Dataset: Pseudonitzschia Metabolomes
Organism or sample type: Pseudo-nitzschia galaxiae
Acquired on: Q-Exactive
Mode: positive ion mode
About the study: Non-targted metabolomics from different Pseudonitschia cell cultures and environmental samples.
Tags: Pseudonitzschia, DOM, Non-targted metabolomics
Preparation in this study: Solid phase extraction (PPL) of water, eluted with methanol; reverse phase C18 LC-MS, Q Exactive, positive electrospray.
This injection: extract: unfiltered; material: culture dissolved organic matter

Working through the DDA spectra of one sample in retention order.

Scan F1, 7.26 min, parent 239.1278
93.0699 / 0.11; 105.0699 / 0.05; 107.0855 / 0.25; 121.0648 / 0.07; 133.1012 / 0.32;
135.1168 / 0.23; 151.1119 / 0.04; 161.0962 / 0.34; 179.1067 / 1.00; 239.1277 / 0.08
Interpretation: The ion is C13H19O4+. Estimated probability 1.00.
Peak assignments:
- 93.0699: C7H9+
- 105.0699: C8H9+
- 107.0855: C8H11+
- 121.0648: C8H9O+
- 133.1012: C10H13+
- 135.1168: C10H15+
- 161.0962: C11H13O+
- 179.1067: C11H15O2+
- 239.1277: C13H19O4+ (precursor)

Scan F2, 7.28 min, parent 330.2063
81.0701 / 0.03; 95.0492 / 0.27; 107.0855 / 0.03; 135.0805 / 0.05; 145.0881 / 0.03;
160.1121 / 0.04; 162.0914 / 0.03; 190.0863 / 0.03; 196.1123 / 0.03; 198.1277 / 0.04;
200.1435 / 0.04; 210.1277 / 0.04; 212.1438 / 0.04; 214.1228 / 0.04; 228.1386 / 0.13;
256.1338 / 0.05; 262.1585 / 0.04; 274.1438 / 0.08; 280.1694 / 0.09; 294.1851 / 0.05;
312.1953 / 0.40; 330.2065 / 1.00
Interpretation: The ion is C20H28NO3+. Estimated probability 0.99.
Peak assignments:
- 81.0701: C6H9+
- 95.0492: C6H7O+
- 107.0855: C8H11+
- 135.0805: C9H11O+
- 160.1121: C11H14N+
- 162.0914: C10H12NO+
- 190.0863: C11H12NO2+
- 196.1123: C14H14N+
- 198.1277: C14H16N+
- 200.1435: C14H18N+
- 210.1277: C15H16N+
- 212.1438: C15H18N+
- 214.1228: C14H16NO+
- 228.1386: C15H18NO+
- 256.1338: C16H18NO2+
- 262.1585: C19H20N+
- 274.1438: C16H20NO3+
- 280.1694: C19H22NO+
- 294.1851: C20H24NO+
- 312.1953: C20H26NO2+
- 330.2065: C20H28NO3+ (precursor)

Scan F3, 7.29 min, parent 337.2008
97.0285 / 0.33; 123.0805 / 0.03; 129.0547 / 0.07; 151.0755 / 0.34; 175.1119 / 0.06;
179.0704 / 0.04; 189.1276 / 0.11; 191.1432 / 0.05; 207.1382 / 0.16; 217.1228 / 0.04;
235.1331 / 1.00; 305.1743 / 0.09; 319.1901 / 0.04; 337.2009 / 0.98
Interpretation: The ion is C19H29O5+. Estimated probability 1.00.
Peak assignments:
- 97.0285: C5H5O2+
- 129.0547: C6H9O3+
- 151.0755: C9H11O2+
- 175.1119: C12H15O+
- 189.1276: C13H17O+
- 191.1432: C13H19O+
- 207.1382: C13H19O2+
- 235.1331: C14H19O3+
- 305.1743: C18H25O4+
- 337.2009: C19H29O5+ (precursor)

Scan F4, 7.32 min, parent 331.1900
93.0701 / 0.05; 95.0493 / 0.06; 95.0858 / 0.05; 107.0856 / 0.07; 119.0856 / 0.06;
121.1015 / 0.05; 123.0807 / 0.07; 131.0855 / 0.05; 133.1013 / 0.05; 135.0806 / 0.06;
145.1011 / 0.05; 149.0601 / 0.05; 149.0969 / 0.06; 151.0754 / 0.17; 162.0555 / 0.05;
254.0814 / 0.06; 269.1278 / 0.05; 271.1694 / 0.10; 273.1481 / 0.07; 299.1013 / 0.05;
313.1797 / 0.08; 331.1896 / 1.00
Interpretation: The ion is C20H27O4+. Estimated probability 0.94.
Peak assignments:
- 93.0701: C7H9+
- 95.0493: C6H7O+
- 95.0858: C7H11+
- 107.0856: C8H11+
- 119.0856: C9H11+
- 121.1015: C9H13+
- 123.0807: C8H11O+
- 131.0855: C10H11+
- 133.1013: C10H13+
- 135.0806: C9H11O+
- 145.1011: C11H13+
- 149.0601: C9H9O2+
- 149.0969: C10H13O+
- 151.0754: C9H11O2+
- 271.1694: C18H23O2+
- 273.1481: C17H21O3+
- 313.1797: C20H25O3+
- 331.1896: C20H27O4+ (precursor)

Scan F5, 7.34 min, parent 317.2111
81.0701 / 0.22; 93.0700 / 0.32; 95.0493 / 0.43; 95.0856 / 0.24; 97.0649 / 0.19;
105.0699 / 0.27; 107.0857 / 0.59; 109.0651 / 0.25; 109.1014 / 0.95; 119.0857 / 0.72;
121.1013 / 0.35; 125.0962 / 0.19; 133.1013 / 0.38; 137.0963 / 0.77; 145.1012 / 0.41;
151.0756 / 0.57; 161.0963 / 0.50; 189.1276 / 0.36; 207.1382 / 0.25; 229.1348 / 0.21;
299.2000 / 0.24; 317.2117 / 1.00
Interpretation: Ion C20H29O3+, likely [M+H]+ of C20H28O3; structure open. Estimated probability 0.78.
Structure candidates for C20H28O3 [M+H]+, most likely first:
- 9% hydroxyretinoate, CC(C=CC1=C(C)C(O)CCC1(C)C)=CC=CC(C)=CC(=O)O
- 7% CC(C=CC1=C(C)C(=O)C(O)CC1(C)C)=CC=CC(C)=CCO
- 5% CC(C=CC=C(C)C=CC(=O)C1(C)CC(O)CC1(C)C)=CC=O
- 3% CC(C=CC=C(C)C=CC12OC1(C)CC(O)CC2(C)C)=CC=O (in silico)
- 76% other
Peak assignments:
- 81.0701: C6H9+
- 93.0700: C7H9+
- 95.0493: C6H7O+
- 95.0856: C7H11+
- 97.0649: C6H9O+
- 105.0699: C8H9+
- 107.0857: C8H11+
- 109.0651: C7H9O+
- 109.1014: C8H13+
- 119.0857: C9H11+
- 121.1013: C9H13+
- 125.0962: C8H13O+
- 133.1013: C10H13+
- 137.0963: C9H13O+
- 145.1012: C11H13+
- 151.0756: C9H11O2+
- 161.0963: C11H13O+
- 189.1276: C13H17O+
- 207.1382: C13H19O2+
- 299.2000: C20H27O2+
- 317.2117: C20H29O3+ (precursor)

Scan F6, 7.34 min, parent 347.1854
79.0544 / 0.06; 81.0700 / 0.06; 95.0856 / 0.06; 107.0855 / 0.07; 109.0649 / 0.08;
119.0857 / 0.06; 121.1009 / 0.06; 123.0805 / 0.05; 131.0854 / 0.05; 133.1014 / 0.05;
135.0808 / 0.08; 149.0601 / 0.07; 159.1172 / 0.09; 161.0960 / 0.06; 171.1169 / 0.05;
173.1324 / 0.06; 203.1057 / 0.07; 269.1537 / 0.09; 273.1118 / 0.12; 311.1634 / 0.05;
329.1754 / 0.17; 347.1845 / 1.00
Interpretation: The ion is C20H27O5+. Estimated probability 1.00.
Peak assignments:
- 79.0544: C6H7+
- 81.0700: C6H9+
- 95.0856: C7H11+
- 107.0855: C8H11+
- 109.0649: C7H9O+
- 119.0857: C9H11+
- 121.1009: C9H13+
- 123.0805: C8H11O+
- 131.0854: C10H11+
- 133.1014: C10H13+
- 135.0808: C9H11O+
- 149.0601: C9H9O2+
- 159.1172: C12H15+
- 161.0960: C11H13O+
- 171.1169: C13H15+
- 173.1324: C13H17+
- 269.1537: C18H21O2+
- 273.1118: C16H17O4+
- 329.1754: C20H25O4+
- 347.1845: C20H27O5+ (precursor)

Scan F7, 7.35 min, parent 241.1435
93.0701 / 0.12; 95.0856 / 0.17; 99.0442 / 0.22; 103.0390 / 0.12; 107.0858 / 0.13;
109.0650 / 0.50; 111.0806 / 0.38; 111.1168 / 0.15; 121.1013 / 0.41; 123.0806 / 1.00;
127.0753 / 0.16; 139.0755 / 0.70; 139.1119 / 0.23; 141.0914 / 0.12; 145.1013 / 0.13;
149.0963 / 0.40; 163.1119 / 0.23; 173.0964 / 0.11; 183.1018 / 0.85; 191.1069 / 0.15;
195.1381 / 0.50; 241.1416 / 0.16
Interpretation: The ion is C13H21O4+. Estimated probability 1.00.
Peak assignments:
- 93.0701: C7H9+
- 95.0856: C7H11+
- 99.0442: C5H7O2+
- 103.0390: C4H7O3+
- 107.0858: C8H11+
- 109.0650: C7H9O+
- 111.0806: C7H11O+
- 111.1168: C8H15+
- 121.1013: C9H13+
- 123.0806: C8H11O+
- 127.0753: C7H11O2+
- 139.0755: C8H11O2+
- 139.1119: C9H15O+
- 141.0914: C8H13O2+
- 145.1013: C11H13+
- 149.0963: C10H13O+
- 163.1119: C11H15O+
- 173.0964: C12H13O+
- 183.1018: C10H15O3+
- 191.1069: C12H15O2+
- 195.1381: C12H19O2+
- 241.1416: C13H21O4+ (precursor)

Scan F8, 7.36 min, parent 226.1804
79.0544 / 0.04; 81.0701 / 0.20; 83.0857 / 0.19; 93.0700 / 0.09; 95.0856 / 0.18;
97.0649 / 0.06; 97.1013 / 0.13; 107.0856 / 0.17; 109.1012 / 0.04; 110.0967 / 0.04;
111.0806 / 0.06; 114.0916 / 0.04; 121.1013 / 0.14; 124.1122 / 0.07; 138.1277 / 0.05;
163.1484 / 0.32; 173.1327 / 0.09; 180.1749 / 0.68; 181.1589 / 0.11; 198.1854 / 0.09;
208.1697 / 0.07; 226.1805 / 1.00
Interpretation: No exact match. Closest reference: Brassylic acid, O=C(O)CCCCCCCCCCCC(=O)O ([M+H-H2O]+ 227.1642), shifted by -0.9840 (+HN -O). 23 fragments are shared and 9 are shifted. Ion formula C13H24NO2+. Probably O replaced by NH (such as acid to amide); the site is not known. The link is tentative.
Peak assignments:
- 79.0544: C6H7+
- 81.0701: C6H9+
- 83.0857: C6H11+
- 93.0700: C7H9+
- 95.0856: C7H11+
- 97.0649: C6H9O+
- 97.1013: C7H13+
- 107.0856: C8H11+
- 109.1012: C8H13+
- 110.0967: C7H12N+
- 111.0806: C7H11O+
- 114.0916: C6H12NO+
- 121.1013: C9H13+
- 124.1122: C8H14N+
- 138.1277: C9H16N+
- 163.1484: C12H19+
- 173.1327: C13H17+
- 180.1749: C12H22N+
- 181.1589: C12H21O+
- 208.1697: C13H22NO+
- 226.1805: C13H24NO2+ (precursor)

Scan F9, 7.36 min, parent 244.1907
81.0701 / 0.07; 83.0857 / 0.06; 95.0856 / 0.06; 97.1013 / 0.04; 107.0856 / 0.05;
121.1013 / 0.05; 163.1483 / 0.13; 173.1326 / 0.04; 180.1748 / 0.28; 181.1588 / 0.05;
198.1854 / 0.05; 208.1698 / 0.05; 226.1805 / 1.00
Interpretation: Ion C13H26NO3+, likely [M+H]+ of C13H25NO3; structure open. Class: Fatty Acyls. Estimated probability 0.99.
Structure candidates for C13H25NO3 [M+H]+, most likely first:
- 21% 13-amino-13-oxotridecanoic acid, NC(=O)CCCCCCCCCCCC(=O)O (in silico)
- 79% other
Peak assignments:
- 81.0701: C6H9+
- 83.0857: C6H11+
- 95.0856: C7H11+
- 97.1013: C7H13+
- 107.0856: C8H11+
- 121.1013: C9H13+
- 163.1483: C12H19+
- 173.1326: C13H17+
- 180.1748: C12H22N+
- 181.1588: C12H21O+
- 198.1854: C12H24NO+
- 208.1698: C13H22NO+
- 226.1805: C13H24NO2+

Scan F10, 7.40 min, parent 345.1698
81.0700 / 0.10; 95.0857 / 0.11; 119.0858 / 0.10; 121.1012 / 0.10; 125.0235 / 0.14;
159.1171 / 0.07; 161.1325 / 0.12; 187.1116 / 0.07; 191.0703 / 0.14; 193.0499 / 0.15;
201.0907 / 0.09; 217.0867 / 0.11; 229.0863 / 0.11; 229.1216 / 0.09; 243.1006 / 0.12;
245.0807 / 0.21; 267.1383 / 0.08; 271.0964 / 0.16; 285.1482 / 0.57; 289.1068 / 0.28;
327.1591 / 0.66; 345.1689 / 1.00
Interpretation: The ion is C20H25O5+. Estimated probability 1.00.
Peak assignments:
- 81.0700: C6H9+
- 95.0857: C7H11+
- 119.0858: C9H11+
- 121.1012: C9H13+
- 125.0235: C6H5O3+
- 159.1171: C12H15+
- 161.1325: C12H17+
- 187.1116: C13H15O+
- 191.0703: C11H11O3+
- 193.0499: C10H9O4+
- 201.0907: C13H13O2+
- 217.0867: C13H13O3+
- 229.0863: C14H13O3+
- 245.0807: C14H13O4+
- 267.1383: C18H19O2+
- 271.0964: C16H15O4+
- 285.1482: C18H21O3+
- 289.1068: C16H17O5+
- 327.1591: C20H23O4+
- 345.1689: C20H25O5+ (precursor)

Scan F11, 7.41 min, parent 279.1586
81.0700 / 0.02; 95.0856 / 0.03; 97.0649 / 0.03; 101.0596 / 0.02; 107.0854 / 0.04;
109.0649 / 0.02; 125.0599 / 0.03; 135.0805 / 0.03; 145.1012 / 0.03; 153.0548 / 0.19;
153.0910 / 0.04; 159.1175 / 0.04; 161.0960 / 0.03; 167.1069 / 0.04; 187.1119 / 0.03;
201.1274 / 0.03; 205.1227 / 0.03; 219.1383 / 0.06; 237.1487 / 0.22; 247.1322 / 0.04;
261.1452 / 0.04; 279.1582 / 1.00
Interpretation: The ion is C16H23O4+. Estimated probability 1.00.
Peak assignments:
- 81.0700: C6H9+
- 95.0856: C7H11+
- 97.0649: C6H9O+
- 101.0596: C5H9O2+
- 107.0854: C8H11+
- 109.0649: C7H9O+
- 125.0599: C7H9O2+
- 135.0805: C9H11O+
- 145.1012: C11H13+
- 153.0548: C8H9O3+
- 153.0910: C9H13O2+
- 159.1175: C12H15+
- 161.0960: C11H13O+
- 167.1069: C10H15O2+
- 187.1119: C13H15O+
- 201.1274: C14H17O+
- 205.1227: C13H17O2+
- 219.1383: C14H19O2+
- 237.1487: C14H21O3+
- 279.1582: C16H23O4+ (precursor)

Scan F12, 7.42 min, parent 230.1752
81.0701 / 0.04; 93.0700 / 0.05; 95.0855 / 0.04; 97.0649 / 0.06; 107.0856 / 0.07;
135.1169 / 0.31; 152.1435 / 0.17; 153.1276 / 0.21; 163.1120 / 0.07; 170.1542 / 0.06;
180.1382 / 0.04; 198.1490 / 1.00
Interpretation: Ion C12H24NO3+, likely [M+H]+ of C12H23NO3; structure open. Class: Fatty Acyls. Estimated probability 1.00.
Peak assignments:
- 93.0700: C7H9+
- 97.0649: C6H9O+
- 107.0856: C8H11+
- 135.1169: C10H15+
- 152.1435: C10H18N+
- 153.1276: C10H17O+
- 163.1120: C11H15O+
- 170.1542: C10H20NO+
- 180.1382: C11H18NO+
- 198.1490: C11H20NO2+

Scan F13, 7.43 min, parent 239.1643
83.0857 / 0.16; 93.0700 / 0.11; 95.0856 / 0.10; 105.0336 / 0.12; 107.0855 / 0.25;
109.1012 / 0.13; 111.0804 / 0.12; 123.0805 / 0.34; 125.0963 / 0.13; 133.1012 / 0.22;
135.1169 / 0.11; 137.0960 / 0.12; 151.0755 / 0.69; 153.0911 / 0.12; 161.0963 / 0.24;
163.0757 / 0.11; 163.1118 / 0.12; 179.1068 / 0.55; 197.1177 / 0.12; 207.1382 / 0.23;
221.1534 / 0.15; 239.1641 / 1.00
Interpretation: The ion is C14H23O3+. Estimated probability 0.99.
Peak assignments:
- 83.0857: C6H11+
- 93.0700: C7H9+
- 95.0856: C7H11+
- 105.0336: C7H5O+
- 107.0855: C8H11+
- 109.1012: C8H13+
- 111.0804: C7H11O+
- 123.0805: C8H11O+
- 125.0963: C8H13O+
- 133.1012: C10H13+
- 135.1169: C10H15+
- 137.0960: C9H13O+
- 151.0755: C9H11O2+
- 153.0911: C9H13O2+
- 161.0963: C11H13O+
- 163.1118: C11H15O+
- 179.1068: C11H15O2+
- 197.1177: C11H17O3+
- 207.1382: C13H19O2+
- 221.1534: C14H21O2+
- 239.1641: C14H23O3+ (precursor)

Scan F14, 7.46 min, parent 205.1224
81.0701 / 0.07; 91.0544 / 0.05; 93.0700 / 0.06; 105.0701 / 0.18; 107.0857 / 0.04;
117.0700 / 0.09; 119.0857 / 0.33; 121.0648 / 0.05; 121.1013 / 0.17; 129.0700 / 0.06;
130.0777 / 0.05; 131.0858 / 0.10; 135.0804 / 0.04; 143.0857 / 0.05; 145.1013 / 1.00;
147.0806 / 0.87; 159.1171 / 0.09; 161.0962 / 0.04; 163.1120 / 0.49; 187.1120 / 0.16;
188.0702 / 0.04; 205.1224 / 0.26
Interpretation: The ion is C13H17O2+. Estimated probability 1.00.
Peak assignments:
- 81.0701: C6H9+
- 91.0544: C7H7+
- 93.0700: C7H9+
- 105.0701: C8H9+
- 107.0857: C8H11+
- 117.0700: C9H9+
- 119.0857: C9H11+
- 121.0648: C8H9O+
- 121.1013: C9H13+
- 129.0700: C10H9+
- 131.0858: C10H11+
- 135.0804: C9H11O+
- 143.0857: C11H11+
- 145.1013: C11H13+
- 147.0806: C10H11O+
- 159.1171: C12H15+
- 161.0962: C11H13O+
- 163.1120: C11H15O+
- 187.1120: C13H15O+
- 205.1224: C13H17O2+ (precursor)

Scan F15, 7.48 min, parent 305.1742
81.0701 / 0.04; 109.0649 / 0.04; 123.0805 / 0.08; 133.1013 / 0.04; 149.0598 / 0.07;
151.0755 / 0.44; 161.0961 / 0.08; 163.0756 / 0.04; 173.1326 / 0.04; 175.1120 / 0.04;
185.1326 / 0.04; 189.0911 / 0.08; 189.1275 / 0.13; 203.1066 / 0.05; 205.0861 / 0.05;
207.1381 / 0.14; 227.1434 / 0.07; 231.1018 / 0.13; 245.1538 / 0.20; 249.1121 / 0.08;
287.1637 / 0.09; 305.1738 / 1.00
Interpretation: The ion is C18H25O4+. Estimated probability 0.99.
Peak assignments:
- 81.0701: C6H9+
- 109.0649: C7H9O+
- 123.0805: C8H11O+
- 133.1013: C10H13+
- 149.0598: C9H9O2+
- 151.0755: C9H11O2+
- 161.0961: C11H13O+
- 163.0756: C10H11O2+
- 173.1326: C13H17+
- 175.1120: C12H15O+
- 185.1326: C14H17+
- 189.0911: C12H13O2+
- 189.1275: C13H17O+
- 203.1066: C13H15O2+
- 205.0861: C12H13O3+
- 207.1381: C13H19O2+
- 227.1434: C16H19O+
- 231.1018: C14H15O3+
- 245.1538: C16H21O2+
- 249.1121: C14H17O4+
- 287.1637: C18H23O3+
- 305.1738: C18H25O4+ (precursor)

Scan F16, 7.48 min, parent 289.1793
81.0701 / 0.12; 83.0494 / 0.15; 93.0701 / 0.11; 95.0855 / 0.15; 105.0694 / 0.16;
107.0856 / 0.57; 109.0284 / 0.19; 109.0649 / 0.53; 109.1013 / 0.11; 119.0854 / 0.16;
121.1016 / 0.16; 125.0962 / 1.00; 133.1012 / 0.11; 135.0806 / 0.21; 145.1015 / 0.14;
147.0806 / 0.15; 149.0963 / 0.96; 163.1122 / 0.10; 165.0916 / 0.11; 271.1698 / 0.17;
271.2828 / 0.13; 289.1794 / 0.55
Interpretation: The ion is C18H25O3+. Estimated probability 1.00.
Peak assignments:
- 81.0701: C6H9+
- 83.0494: C5H7O+
- 93.0701: C7H9+
- 95.0855: C7H11+
- 105.0694: C8H9+
- 107.0856: C8H11+
- 109.0284: C6H5O2+
- 109.0649: C7H9O+
- 109.1013: C8H13+
- 119.0854: C9H11+
- 121.1016: C9H13+
- 125.0962: C8H13O+
- 133.1012: C10H13+
- 135.0806: C9H11O+
- 145.1015: C11H13+
- 147.0806: C10H11O+
- 149.0963: C10H13O+
- 163.1122: C11H15O+
- 165.0916: C10H13O2+
- 271.1698: C18H23O2+
- 289.1794: C18H25O3+ (precursor)

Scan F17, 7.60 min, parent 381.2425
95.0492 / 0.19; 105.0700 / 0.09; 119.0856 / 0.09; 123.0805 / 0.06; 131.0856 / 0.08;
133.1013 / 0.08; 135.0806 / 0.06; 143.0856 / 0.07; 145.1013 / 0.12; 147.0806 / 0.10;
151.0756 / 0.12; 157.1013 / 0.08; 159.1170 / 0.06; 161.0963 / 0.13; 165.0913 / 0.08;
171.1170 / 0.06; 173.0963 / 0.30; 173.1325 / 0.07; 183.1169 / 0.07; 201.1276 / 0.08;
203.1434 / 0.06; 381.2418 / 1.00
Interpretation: The ion is C25H33O3+. Estimated probability 0.96.
Peak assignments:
- 95.0492: C6H7O+
- 105.0700: C8H9+
- 119.0856: C9H11+
- 123.0805: C8H11O+
- 131.0856: C10H11+
- 133.1013: C10H13+
- 135.0806: C9H11O+
- 143.0856: C11H11+
- 145.1013: C11H13+
- 147.0806: C10H11O+
- 151.0756: C9H11O2+
- 157.1013: C12H13+
- 159.1170: C12H15+
- 161.0963: C11H13O+
- 165.0913: C10H13O2+
- 171.1170: C13H15+
- 173.0963: C12H13O+
- 173.1325: C13H17+
- 183.1169: C14H15+
- 201.1276: C14H17O+
- 203.1434: C14H19O+
- 381.2418: C25H33O3+ (precursor)

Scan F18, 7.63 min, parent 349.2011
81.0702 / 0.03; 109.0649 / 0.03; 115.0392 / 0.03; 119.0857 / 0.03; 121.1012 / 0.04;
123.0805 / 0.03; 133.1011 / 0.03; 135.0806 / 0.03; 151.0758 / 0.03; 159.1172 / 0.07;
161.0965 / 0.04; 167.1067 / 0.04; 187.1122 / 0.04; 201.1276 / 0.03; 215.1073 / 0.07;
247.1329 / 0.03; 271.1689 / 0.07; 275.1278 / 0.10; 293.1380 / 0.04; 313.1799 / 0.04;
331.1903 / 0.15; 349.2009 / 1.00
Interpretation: The ion is C20H29O5+. Estimated probability 0.99.
Peak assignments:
- 81.0702: C6H9+
- 109.0649: C7H9O+
- 115.0392: C5H7O3+
- 119.0857: C9H11+
- 121.1012: C9H13+
- 123.0805: C8H11O+
- 133.1011: C10H13+
- 135.0806: C9H11O+
- 151.0758: C9H11O2+
- 159.1172: C12H15+
- 161.0965: C11H13O+
- 167.1067: C10H15O2+
- 187.1122: C13H15O+
- 201.1276: C14H17O+
- 215.1073: C14H15O2+
- 247.1329: C15H19O3+
- 271.1689: C18H23O2+
- 275.1278: C16H19O4+
- 293.1380: C16H21O5+
- 313.1799: C20H25O3+
- 331.1903: C20H27O4+
- 349.2009: C20H29O5+ (precursor)

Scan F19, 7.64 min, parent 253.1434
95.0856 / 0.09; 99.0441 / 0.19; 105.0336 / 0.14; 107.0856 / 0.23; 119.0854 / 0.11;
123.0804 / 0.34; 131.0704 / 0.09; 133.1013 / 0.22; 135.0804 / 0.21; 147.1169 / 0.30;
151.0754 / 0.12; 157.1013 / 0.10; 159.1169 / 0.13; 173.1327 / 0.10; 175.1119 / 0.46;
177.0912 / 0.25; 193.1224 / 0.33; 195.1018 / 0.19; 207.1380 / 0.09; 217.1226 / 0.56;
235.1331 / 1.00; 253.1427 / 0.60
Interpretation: Ion C14H21O4+, likely [M+H]+ of C14H20O4; structure open. Estimated probability 0.83.
Peak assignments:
- 95.0856: C7H11+
- 99.0441: C5H7O2+
- 105.0336: C7H5O+
- 107.0856: C8H11+
- 119.0854: C9H11+
- 123.0804: C8H11O+
- 131.0704: C6H11O3+
- 133.1013: C10H13+
- 135.0804: C9H11O+
- 147.1169: C11H15+
- 151.0754: C9H11O2+
- 157.1013: C12H13+
- 159.1169: C12H15+
- 173.1327: C13H17+
- 175.1119: C12H15O+
- 177.0912: C11H13O2+
- 193.1224: C12H17O2+
- 195.1018: C11H15O3+
- 207.1380: C13H19O2+
- 217.1226: C14H17O2+
- 235.1331: C14H19O3+
- 253.1427: C14H21O4+ (precursor)

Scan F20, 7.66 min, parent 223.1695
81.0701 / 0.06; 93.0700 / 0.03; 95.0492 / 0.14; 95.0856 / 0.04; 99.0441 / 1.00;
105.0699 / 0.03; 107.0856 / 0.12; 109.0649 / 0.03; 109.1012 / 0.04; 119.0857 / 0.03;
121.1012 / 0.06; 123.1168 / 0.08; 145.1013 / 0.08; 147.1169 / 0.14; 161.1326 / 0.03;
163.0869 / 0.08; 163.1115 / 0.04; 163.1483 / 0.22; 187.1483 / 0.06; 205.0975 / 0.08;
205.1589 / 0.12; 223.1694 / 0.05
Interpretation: The ion is C14H23O2+. Estimated probability 1.00.
Peak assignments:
- 81.0701: C6H9+
- 95.0492: C6H7O+
- 99.0441: C5H7O2+
- 107.0856: C8H11+
- 109.1012: C8H13+
- 121.1012: C9H13+
- 123.1168: C9H15+
- 145.1013: C11H13+
- 147.1169: C11H15+
- 163.1483: C12H19+
- 187.1483: C14H19+
- 205.1589: C14H21O+
- 223.1694: C14H23O2+ (precursor)
